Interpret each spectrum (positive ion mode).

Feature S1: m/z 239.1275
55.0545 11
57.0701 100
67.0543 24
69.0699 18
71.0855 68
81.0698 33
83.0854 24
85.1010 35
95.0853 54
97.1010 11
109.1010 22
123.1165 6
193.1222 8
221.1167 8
Ion C13H19O4+, likely [M+H]+ of C13H18O4; structure open. Estimated probability 0.86. Retention 10.1 min.

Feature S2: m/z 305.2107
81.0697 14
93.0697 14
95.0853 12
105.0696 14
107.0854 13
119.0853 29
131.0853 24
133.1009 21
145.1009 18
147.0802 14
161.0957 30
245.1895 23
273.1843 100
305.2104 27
Assigned ions: 273.1843 C18H25O2+, 161.0957 C11H13O+. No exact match. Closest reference: Butaprost, CCCC1(C(O)CC=CC2C(O)CC(=O)C2CCCCCCC(=O)OC)CCC1 ([M+H-2H2O]+ 373.2737), shifted by -68.0626 (-C5H8). Ion formula C19H29O3+. The link is tentative. Retention 9.8 min.

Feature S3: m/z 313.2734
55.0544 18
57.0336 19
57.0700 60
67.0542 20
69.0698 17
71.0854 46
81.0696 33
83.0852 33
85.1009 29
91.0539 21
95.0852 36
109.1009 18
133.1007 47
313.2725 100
Fragments: 133.1007 C10H13+, 71.0854 C5H11+, 57.0700 C4H9+. Composition C19H37O3+; not identified further. Likely class: Glycerolipids. Possibly formed in the source. Estimated probability 1.00. Retention 10.0 min.

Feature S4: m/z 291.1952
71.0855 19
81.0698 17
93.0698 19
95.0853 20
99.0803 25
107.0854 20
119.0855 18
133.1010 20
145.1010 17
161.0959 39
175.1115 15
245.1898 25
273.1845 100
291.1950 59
Fragment formulas: 273.1845 C18H25O2+, 245.1898 C17H25O+, 161.0959 C11H13O+, 133.1010 C10H13+, 107.0854 C8H11+, 95.0853 C7H11+. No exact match. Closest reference: FA 18:2;O3 ([M+H-2H2O]+ 293.2111), shifted by -2.0157 (-H2). Ion formula C18H27O3+. The formula is firmer than the structure. Retention 10.0 min.

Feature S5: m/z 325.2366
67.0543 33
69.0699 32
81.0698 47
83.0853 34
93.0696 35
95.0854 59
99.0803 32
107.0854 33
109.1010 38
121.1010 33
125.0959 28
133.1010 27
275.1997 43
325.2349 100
Fragments: 275.1997 C18H27O2+, 95.0854 C7H11+, 81.0698 C6H9+. Composition C19H33O4+; not identified further. Estimated probability 1.00. Retention 10.1 min.

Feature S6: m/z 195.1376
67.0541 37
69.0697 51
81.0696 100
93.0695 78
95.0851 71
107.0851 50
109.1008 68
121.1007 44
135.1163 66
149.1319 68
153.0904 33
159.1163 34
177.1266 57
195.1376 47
Fragments: 149.1319 C11H17+, 135.1163 C10H15+, 109.1008 C8H13+, 95.0851 C7H11+, 93.0695 C7H9+, 81.0696 C6H9+. Composition C12H19O2+; not identified further. Estimated probability 1.00. Retention 9.9 min.

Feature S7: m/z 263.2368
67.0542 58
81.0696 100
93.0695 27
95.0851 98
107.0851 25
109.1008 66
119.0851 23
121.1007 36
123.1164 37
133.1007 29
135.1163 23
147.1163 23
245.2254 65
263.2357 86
Assigned ions: 95.0851 C7H11+, 81.0696 C6H9+. Composition C18H31O+; not identified further. Likely class: Fatty Acyls. Estimated probability 1.00. Retention 9.8 min.

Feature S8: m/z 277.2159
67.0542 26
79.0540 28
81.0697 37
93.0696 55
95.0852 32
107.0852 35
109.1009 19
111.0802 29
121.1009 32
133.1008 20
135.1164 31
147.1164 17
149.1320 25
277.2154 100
Assigned ions: 107.0852 C8H11+, 93.0696 C7H9+, 81.0697 C6H9+. Composition C18H29O2+; not identified further. Estimated probability 1.00. Retention 10.0 min.

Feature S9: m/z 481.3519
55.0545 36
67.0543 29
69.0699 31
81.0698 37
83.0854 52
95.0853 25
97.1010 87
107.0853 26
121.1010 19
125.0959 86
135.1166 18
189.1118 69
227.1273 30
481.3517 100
Main product ions: 189.1118 C9H17O4+, 125.0959 C8H13O+, 97.1010 C7H13+. Ion formula probably C28H49O6+. Estimated probability 0.81. Retention 10.1 min.

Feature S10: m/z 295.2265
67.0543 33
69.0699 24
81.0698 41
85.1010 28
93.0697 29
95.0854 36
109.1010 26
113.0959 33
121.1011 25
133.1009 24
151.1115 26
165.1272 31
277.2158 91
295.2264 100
Main product ions: 277.2158 C18H29O2+, 95.0854 C7H11+, 81.0698 C6H9+, 67.0543 C5H7+. Composition C18H31O3+; not identified further. Estimated probability 1.00. Retention 10.1 min.

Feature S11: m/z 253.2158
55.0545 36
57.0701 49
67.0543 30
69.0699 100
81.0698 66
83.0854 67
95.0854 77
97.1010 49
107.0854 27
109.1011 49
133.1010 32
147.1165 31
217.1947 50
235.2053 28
Assigned ions: 95.0854 C7H11+, 83.0854 C6H11+, 69.0699 C5H9+. Composition C16H29O2+; not identified further. Likely class: Fatty Acyls. Estimated probability 1.00. Retention 10.1 min.

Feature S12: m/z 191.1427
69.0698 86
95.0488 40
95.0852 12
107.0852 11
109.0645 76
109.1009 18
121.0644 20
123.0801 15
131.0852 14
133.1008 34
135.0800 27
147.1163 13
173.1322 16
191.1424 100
Peaks explained: 135.0800 C9H11O+, 133.1008 C10H13+, 121.0644 C8H9O+, 109.0645 C7H9O+, 95.0488 C6H7O+, 69.0698 C5H9+. Composition C13H19O+; not identified further. Estimated probability 1.00. Retention 10.0 min.

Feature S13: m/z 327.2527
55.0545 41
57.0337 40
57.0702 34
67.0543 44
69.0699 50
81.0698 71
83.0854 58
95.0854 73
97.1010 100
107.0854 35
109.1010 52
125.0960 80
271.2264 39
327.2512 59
Peaks explained: 125.0960 C8H13O+, 97.1010 C7H13+, 95.0854 C7H11+, 81.0698 C6H9+. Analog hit: MG 16:1 | [M+H-H2O]+ | delta +15.9949 | +O. Ion formula C19H35O4+. Likely change: an extra oxygen (hydroxylated or oxidized form). The scaffold is a hypothesis. Retention 10.1 min.

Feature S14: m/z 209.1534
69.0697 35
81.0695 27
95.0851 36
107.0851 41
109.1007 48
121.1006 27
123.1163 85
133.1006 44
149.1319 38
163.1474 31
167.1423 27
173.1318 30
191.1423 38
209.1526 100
Fragment formulas: 191.1423 C13H19O+, 149.1319 C11H17+, 133.1006 C10H13+, 123.1163 C9H15+, 109.1007 C8H13+, 107.0851 C8H11+. Composition C13H21O2+; not identified further. Estimated probability 1.00. Retention 9.9 min.

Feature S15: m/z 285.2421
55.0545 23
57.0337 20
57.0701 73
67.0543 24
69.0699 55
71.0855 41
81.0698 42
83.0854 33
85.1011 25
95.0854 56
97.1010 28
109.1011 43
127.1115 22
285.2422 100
Peaks explained: 95.0854 C7H11+, 57.0701 C4H9+. Composition C17H33O3+; not identified further. Likely class: Glycerolipids. Estimated probability 1.00. Retention 10.1 min.

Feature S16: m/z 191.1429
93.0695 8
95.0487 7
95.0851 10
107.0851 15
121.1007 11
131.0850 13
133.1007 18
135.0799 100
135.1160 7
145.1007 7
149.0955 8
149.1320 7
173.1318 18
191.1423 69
Peaks explained: 135.0799 C9H11O+, 133.1007 C10H13+. Composition C13H19O+; not identified further. Estimated probability 1.00. Retention 9.9 min.

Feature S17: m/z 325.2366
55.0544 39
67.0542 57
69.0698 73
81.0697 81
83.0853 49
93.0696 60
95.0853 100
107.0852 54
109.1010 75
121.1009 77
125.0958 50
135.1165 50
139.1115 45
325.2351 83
Fragments: 121.1009 C9H13+, 109.1010 C8H13+, 95.0853 C7H11+, 93.0696 C7H9+, 81.0697 C6H9+, 69.0698 C5H9+. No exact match. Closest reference: MG 16:1 ([M+H-H2O]+ 311.2581), shifted by +13.9793 (+O -H2). Ion formula C19H33O4+. Likely change: CH2 oxidized to a carbonyl. Treat the relationship as a lead only. Retention 10.0 min.

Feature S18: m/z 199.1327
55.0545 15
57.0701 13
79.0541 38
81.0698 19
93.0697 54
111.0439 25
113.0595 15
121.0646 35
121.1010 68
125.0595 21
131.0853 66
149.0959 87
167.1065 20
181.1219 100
Fragments: 181.1219 C11H17O2+, 149.0959 C10H13O+, 121.1010 C9H13+. Ion C11H19O3+, likely [M+H]+ of C11H18O3; structure open. Estimated probability 0.95. Retention 9.9 min.

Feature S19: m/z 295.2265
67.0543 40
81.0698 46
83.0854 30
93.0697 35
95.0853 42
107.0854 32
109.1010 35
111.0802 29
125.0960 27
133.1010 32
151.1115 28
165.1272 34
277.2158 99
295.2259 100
Fragments: 277.2158 C18H29O2+, 109.1010 C8H13+, 95.0853 C7H11+, 93.0697 C7H9+, 81.0698 C6H9+, 67.0543 C5H7+. Composition C18H31O3+; not identified further. Estimated probability 1.00. Retention 10.0 min.

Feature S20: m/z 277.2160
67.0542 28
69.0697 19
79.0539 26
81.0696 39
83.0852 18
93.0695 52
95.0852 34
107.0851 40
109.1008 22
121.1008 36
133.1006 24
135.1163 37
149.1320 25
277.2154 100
Composition C18H29O2+; not identified further. Estimated probability 1.00. Retention 9.8 min.

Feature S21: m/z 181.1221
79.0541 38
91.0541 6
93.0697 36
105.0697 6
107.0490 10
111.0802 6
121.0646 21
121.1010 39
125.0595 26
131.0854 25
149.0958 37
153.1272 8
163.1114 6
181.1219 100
Main product ions: 149.0958 C10H13O+, 121.1010 C9H13+, 79.0541 C6H7+. Composition C11H17O2+; not identified further. Estimated probability 0.99. Possibly an in-source product of S18. Retention 9.9 min.

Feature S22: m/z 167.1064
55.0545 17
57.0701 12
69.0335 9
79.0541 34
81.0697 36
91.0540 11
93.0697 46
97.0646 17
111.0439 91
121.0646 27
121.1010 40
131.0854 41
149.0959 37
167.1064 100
Main product ions: 131.0854 C10H11+, 121.1010 C9H13+, 111.0439 C6H7O2+, 93.0697 C7H9+. Composition C10H15O2+; not identified further. Estimated probability 0.99. Possibly an in-source product of S18. Retention 9.9 min.

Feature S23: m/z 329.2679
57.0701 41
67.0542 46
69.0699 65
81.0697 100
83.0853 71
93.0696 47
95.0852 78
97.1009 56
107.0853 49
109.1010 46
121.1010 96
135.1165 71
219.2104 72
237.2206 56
Peaks explained: 121.1010 C9H13+, 95.0852 C7H11+, 81.0697 C6H9+. Ion C19H37O4+, likely [M+H]+ of C19H36O4; structure open. Likely class: Glycerolipids. Estimated probability 0.94. Retention 9.8 min.

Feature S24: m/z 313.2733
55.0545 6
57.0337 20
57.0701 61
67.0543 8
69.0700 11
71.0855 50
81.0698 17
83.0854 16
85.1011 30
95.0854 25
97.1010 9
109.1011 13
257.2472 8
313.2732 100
Main product ions: 95.0854 C7H11+, 85.1011 C6H13+, 71.0855 C5H11+, 57.0701 C4H9+. Composition C19H37O3+; not identified further. Likely class: Glycerolipids. Possibly formed in the source. Estimated probability 1.00. Retention 10.1 min.

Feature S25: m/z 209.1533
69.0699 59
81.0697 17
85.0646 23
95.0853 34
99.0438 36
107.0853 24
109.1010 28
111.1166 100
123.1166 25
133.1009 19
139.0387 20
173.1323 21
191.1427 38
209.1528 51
Peaks explained: 191.1427 C13H19O+, 111.1166 C8H15+, 99.0438 C5H7O2+, 69.0699 C5H9+. Composition C13H21O2+; not identified further. Estimated probability 1.00. Retention 10.1 min.

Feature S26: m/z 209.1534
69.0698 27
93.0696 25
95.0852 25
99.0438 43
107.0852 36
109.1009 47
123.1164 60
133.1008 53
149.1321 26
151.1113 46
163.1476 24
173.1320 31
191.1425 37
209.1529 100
Fragment formulas: 133.1008 C10H13+, 123.1164 C9H15+, 109.1009 C8H13+. Composition C13H21O2+; not identified further. Estimated probability 1.00. Retention 10.0 min.

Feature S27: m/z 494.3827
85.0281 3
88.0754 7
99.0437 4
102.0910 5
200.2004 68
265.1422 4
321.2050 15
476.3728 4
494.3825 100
Fragments: 321.2050 C19H29O4+, 200.2004 C12H26NO+. Ion C29H52NO5+, likely [M+H]+ of C29H51NO5; structure open. Estimated probability 0.74. Retention 10.0 min.

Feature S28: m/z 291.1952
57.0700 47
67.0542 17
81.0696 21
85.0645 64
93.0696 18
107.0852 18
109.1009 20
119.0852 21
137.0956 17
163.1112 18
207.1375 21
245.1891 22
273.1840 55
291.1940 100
Main product ions: 273.1840 C18H25O2+, 85.0645 C5H9O+, 57.0700 C4H9+. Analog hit: FA 18:4 | [M+H]+ | delta +13.9793 | +O -H2. Ion C18H27O3+, neutral C18H26O3. Treat the relationship as a lead only. Retention 9.9 min.

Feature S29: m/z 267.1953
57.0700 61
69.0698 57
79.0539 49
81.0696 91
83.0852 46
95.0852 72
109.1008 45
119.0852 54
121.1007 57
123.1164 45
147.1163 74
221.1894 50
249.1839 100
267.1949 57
Fragment formulas: 249.1839 C16H25O2+, 147.1163 C11H15+, 121.1007 C9H13+, 95.0852 C7H11+, 81.0696 C6H9+, 57.0700 C4H9+. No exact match. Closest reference: b-Caryophyllene oxide, C=C1CCC2OC2(C)CCC2C1CC2(C)C ([M+H]+ 221.1900), shifted by +46.0055 (+CH2O2). Ion C16H27O3+, neutral C16H26O3. Treat the relationship as a lead only. Retention 9.9 min.

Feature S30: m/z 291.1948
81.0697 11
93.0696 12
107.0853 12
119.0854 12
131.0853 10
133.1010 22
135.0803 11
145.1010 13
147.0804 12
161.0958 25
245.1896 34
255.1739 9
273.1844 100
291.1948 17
Main product ions: 273.1844 C18H25O2+, 245.1896 C17H25O+, 161.0958 C11H13O+, 145.1010 C11H13+, 133.1010 C10H13+, 119.0854 C9H11+. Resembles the [M+H-H2O]+ spectrum of Prostaglandin A1 (CCCCCC(O)C=CC1C=CC(=O)C1CCCCCCC(=O)O, m/z 319.2268); the precursor differs by -C2H4. Ion formula C18H27O3+. Treat the relationship as a lead only. Retention 10.1 min.

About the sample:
Source given for the study: environmental samples
Extract: PPL solid-phase extraction
Method: laboratory 16
Material: algae extract
Dataset: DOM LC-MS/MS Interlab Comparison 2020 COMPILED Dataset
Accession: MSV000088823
